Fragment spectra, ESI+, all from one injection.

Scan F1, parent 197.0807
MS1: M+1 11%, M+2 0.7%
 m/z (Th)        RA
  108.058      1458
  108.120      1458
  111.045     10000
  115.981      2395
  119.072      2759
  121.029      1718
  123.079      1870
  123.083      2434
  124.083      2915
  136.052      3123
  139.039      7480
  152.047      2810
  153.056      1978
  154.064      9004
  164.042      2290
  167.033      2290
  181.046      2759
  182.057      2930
Ion formula C10H13O4+; adduct and structure open. RT = 4.2 min CE 15.
Assigned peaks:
111.045 = C6H7O2+ (C4H6O2 lost)
121.029 = C7H5O2+ (C3H8O2 lost)
139.039 = C7H7O3+ (C3H6O lost)
153.056 = C8H9O3+ (C2H4O lost)
167.033 = C8H7O4+ (C2H6 lost)
Chance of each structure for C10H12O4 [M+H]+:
0.10 p-Benzoquinone, 2,5-dimethoxy-3,6-dimethyl-, COC1=C(C)C(=O)C(OC)=C(C)C1=O
0.07 Aurantiogliocladin, COC1=C(OC)C(=O)C(C)=C(C)C1=O
0.07 4,5-dimethoxy-3,6-dimethylcyclohexa-3,5-diene-1,2-dione, COC1=C(C)C(=O)C(=O)C(C)=C1OC
0.76 something else

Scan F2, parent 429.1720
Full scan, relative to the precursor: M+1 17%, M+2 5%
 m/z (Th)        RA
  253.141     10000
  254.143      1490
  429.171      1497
Ion formula C18H30NaO10+; adduct and structure open. RT = 4.5 min CE 15.
Assigned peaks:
253.141 = C12H22NaO4+
429.171 = precursor

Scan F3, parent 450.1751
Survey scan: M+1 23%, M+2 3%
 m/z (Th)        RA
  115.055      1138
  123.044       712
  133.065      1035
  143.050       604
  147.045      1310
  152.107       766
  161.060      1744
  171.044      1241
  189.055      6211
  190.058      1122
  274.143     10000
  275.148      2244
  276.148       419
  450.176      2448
C22H28NO9+; most likely C22H27NO9 as [M+H]+. No structure assigned. Likely class: Organooxygen compounds. RT = 5.2 min CE 15.
Assigned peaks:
115.055 = C9H7+
123.044 = C7H7O2+
133.065 = C9H9O+
143.050 = C10H7O+
147.045 = C9H7O2+
152.107 = C9H14NO+
161.060 = C10H9O2+
171.044 = C11H7O2+
189.055 = C11H9O3+
274.143 = C16H20NO3+
450.176 = precursor
Chance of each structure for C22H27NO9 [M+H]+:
0.17 O=C(O)C1OC(Oc2cc(C=CC=CC(=O)N3CCCCC3)ccc2O)C(O)C(O)C1O
0.06 O=C(O)C1OC(Oc2ccc(C=CC=CC(=O)N3CCCCC3)cc2O)C(O)C(O)C1O (in silico)
0.77 something else

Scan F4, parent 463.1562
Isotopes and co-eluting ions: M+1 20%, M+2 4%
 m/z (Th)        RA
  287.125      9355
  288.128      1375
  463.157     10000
C21H28NaO10+; most likely C21H28O10 as [M+Na]+. No structure assigned. RT = 5.6 min CE 15.
Assigned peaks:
287.125 = C15H20NaO4+
463.157 = precursor
Chance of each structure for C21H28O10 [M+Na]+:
0.44 gamma-CEHC glucuronide, Cc1c(OC2OC(C(=O)O)C(O)C(O)C2O)cc2c(c1C)OC(C)(CCC(=O)O)CC2
0.56 something else

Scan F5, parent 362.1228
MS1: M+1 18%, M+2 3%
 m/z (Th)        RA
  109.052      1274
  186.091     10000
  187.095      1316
C18H20NO7+; most likely C18H19NO7 as [M+H]+. No structure assigned. Likely class: Organooxygen compounds. RT = 5.9 min CE 15.
Assigned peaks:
186.091 = C12H12NO+
Chance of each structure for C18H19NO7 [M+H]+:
0.19 O=C(O)C1OC(Oc2ccc(Nc3ccccc3)cc2)C(O)C(O)C1O (in silico)
0.81 something else

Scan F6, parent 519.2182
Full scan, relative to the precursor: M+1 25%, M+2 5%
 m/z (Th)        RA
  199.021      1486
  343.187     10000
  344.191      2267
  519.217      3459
C25H36NaO10+; most likely C25H36O10 as [M+Na]+. No structure assigned. RT = 5.9 min CE 15.
Assigned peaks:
199.021 = C6H8NaO6+
343.187 = C19H28NaO4+
519.217 = precursor

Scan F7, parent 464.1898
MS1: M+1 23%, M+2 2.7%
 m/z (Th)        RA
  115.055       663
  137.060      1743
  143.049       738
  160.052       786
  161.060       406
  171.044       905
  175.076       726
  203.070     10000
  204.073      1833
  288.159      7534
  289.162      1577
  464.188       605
C23H30NO9+; most likely C23H29NO9 as [M+H]+. No structure assigned. Likely class: Organooxygen compounds. RT = 6.0 min CE 15.
Assigned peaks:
115.055 = C9H7+
137.060 = C8H9O2+
143.049 = C10H7O+
161.060 = C10H9O2+
171.044 = C11H7O2+
175.076 = C11H11O2+
203.070 = C12H11O3+
288.159 = C17H22NO3+
464.188 = precursor
Chance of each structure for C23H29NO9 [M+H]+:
0.21 COc1cc(C=CC=CC(=O)N2CCCCC2)ccc1OC1OC(C(=O)O)C(O)C(O)C1O (in silico)
0.03 COc1ccc(C=CC=CC(=O)N2CCCCC2)cc1OC1OC(C(=O)O)C(O)C(O)C1O (in silico)
0.76 something else

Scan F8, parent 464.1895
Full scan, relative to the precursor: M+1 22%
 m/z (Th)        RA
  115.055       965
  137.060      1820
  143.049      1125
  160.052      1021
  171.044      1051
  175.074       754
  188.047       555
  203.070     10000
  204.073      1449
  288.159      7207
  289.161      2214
C23H30NO9+; most likely C23H29NO9 as [M+H]+. No structure assigned. Likely class: Organooxygen compounds. RT = 6.2 min CE 15.
Assigned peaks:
115.055 = C9H7+
137.060 = C8H9O2+
143.049 = C10H7O+
171.044 = C11H7O2+
175.074 = C11H11O2+
203.070 = C12H11O3+
288.159 = C17H22NO3+
Chance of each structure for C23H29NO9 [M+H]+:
0.21 COc1cc(C=CC=CC(=O)N2CCCCC2)ccc1OC1OC(C(=O)O)C(O)C(O)C1O (in silico)
0.03 COc1ccc(C=CC=CC(=O)N2CCCCC2)cc1OC1OC(C(=O)O)C(O)C(O)C1O (in silico)
0.76 something else

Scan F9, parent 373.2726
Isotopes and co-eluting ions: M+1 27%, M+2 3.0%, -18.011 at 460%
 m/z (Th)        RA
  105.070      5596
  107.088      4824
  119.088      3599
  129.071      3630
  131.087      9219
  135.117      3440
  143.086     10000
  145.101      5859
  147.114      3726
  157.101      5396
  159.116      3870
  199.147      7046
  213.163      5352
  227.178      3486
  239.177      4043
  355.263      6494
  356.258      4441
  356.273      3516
Ion formula C24H37O3+; adduct and structure open. Likely class: Steroids and steroid derivatives. RT = 6.8 min CE 15.
Assigned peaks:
105.070 = C8H9+
129.071 = C10H9+
131.087 = C10H11+
135.117 = C10H15+
143.086 = C11H11+
145.101 = C11H13+
157.101 = C12H13+
159.116 = C12H15+
199.147 = C15H19+
213.163 = C16H21+
227.178 = C17H23+
355.263 = C24H35O2+ (H2O lost)

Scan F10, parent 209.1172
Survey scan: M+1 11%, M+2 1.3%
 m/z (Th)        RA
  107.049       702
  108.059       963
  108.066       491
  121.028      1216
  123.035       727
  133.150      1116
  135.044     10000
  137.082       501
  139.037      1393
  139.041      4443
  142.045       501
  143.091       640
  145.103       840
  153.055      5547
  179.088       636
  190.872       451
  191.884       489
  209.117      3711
Ion formula C12H17O3+; adduct and structure open. RT = 7.0 min CE 15.
Assigned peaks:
107.049 = C7H7O+
121.028 = C7H5O2+ (C5H12O lost)
135.044 = C8H7O2+ (C4H10O lost)
145.103 = C11H13+ (CH2O2 + H2O lost)
153.055 = C8H9O3+ (C4H8 lost)
209.117 = precursor

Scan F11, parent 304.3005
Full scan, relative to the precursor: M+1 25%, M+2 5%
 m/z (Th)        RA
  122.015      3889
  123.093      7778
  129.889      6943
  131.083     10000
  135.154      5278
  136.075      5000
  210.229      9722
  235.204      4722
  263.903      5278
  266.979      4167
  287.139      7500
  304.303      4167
No annotation. RT = 8.5 min CE 15.

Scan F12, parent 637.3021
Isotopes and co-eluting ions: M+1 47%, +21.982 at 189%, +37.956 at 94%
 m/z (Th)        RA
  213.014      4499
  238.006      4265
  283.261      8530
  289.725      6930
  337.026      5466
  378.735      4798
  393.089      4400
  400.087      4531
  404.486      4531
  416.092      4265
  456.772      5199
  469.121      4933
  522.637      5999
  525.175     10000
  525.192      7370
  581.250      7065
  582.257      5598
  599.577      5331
No annotation. RT = 9.5 min CE 15.

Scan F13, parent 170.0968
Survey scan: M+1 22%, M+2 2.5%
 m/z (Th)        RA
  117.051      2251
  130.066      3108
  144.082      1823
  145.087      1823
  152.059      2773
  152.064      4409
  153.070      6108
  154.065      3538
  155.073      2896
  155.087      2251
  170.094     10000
Ion formula C12H12N+; adduct and structure open. RT = 10.1 min CE 15.
Assigned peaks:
130.066 = C9H8N+ (C3H4 lost)
144.082 = C10H10N+ (C2H2 lost)
153.070 = C12H9+ (NH3 lost)
154.065 = C11H8N+ (CH4 lost)

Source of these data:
Instrument: Waters SYNAPT G2-S
